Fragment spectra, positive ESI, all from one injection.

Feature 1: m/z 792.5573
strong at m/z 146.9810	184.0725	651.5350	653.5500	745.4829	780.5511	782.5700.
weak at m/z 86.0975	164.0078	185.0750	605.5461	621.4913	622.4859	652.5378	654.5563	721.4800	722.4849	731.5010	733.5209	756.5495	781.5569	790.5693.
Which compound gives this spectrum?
Composition C45H79NO8P+; not identified further. tR 9.4 min.

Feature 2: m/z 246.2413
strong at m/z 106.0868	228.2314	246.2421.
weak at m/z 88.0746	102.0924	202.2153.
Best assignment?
Composition C14H32NO2+; not identified further. Likely class: Fatty Acyls. tR 4.5 min.

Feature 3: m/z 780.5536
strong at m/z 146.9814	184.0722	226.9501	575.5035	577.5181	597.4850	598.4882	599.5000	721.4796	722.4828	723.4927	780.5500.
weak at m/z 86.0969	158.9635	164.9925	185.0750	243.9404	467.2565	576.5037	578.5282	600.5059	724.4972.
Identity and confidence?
Composition C42H80NNaO8P+; not identified further. tR 12.2 min.

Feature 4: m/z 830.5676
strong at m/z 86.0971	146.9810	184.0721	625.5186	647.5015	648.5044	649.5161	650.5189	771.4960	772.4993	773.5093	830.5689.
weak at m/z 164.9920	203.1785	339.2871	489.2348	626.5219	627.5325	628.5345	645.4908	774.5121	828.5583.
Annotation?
Lipid PC 38:5 (C46H82NO8P, [M+Na]+); chains and positions are not fixed. tR 9.2 min.

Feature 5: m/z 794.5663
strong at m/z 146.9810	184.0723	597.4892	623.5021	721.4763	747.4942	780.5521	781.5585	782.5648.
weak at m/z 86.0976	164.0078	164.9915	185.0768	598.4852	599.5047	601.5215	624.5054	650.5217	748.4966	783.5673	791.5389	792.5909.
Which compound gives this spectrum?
Composition C45H81NO8P+; not identified further. tR 9.8 min.

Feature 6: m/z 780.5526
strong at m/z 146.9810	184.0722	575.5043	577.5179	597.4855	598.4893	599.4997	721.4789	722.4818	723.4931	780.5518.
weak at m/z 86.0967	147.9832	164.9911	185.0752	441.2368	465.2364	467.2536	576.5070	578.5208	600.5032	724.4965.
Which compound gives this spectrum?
Composition C42H80NNaO8P+; not identified further. Likely class: Glycerophospholipids. tR 9.4 min.

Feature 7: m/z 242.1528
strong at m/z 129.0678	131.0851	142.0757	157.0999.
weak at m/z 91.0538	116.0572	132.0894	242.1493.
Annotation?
Composition C16H20NO+; not identified further. tR 5.1 min.

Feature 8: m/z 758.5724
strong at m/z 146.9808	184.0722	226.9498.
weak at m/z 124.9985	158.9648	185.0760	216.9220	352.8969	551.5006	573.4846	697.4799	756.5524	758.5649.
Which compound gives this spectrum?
Ion C42H81NO8P+, likely [M+H]+ of C42H80NO8P; structure open. Likely class: Glycerophospholipids. tR 12.2 min.

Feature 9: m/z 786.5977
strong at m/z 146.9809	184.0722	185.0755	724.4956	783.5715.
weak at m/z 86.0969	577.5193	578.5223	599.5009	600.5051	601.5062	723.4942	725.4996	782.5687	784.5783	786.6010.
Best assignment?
Composition C44H85NO8P+; not identified further. Likely class: Glycerophospholipids. tR 9.5 min.

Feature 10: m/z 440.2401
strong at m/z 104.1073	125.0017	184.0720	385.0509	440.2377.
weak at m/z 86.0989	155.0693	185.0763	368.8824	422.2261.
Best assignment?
Lipid PC 11:0 (C19H38NO8P, [M+H]+); chains and positions are not fixed. tR 3.8 min.

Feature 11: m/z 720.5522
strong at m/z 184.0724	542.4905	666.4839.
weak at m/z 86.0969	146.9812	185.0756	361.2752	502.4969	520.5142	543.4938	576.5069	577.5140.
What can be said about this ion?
Ion C39H79NO8P+, likely [M+H]+ of C39H78NO8P; structure open. tR 8.0 min.

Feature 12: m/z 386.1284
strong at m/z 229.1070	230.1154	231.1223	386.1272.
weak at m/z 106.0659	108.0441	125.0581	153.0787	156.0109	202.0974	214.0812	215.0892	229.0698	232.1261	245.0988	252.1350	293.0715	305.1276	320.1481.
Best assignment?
Level 3: related to the [M+H]+ ion of Sulfapyrazole, Cc1cc(NS(=O)(=O)c2ccc(N)cc2)n(-c2ccccc2)n1, with +C2H3NO (+57.0215 Da). Ion C18H20N5O3S+, neutral C18H19N5O3S. The formula is firmer than the structure. tR 5.3 min.

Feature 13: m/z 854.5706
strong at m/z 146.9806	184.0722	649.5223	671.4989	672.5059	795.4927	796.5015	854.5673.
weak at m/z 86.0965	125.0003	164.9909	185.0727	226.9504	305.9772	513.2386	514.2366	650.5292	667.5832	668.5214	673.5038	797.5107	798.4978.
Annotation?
Composition C48H82NNaO8P+; not identified further. tR 8.9 min.

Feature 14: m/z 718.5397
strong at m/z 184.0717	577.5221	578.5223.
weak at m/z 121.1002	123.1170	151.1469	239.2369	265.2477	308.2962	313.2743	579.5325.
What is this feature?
Composition C39H77NO8P+; not identified further. Likely class: Glycerophospholipids. tR 10.0 min.

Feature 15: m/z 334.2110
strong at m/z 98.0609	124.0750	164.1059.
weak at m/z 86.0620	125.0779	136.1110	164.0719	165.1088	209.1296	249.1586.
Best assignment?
Ion C18H28N3O3+, likely [M+H]+ of C18H27N3O3; structure open. tR 3.0 min.
Chance of each structure for C18H27N3O3 [M+H]+: O=C1CCCN1C=CCC(CCN1CCCC1=O)N1CCCC1=O (in silico): 0.07; O=C1CCCN1C1CC(N2CCCC2=O)CC(N2CCCC2=O)C1 (in silico): 0.03; none of these: 0.90

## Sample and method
Sample origin: Mus musculus
MS platform: impact
Study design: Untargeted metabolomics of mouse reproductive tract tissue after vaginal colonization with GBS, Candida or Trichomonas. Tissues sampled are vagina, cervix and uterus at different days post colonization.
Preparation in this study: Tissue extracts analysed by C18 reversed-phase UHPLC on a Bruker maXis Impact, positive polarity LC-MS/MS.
Material: cervix
Treatment: GBS colonization
Method: C18 RP-UHPLC positive maXis Impact
Tags: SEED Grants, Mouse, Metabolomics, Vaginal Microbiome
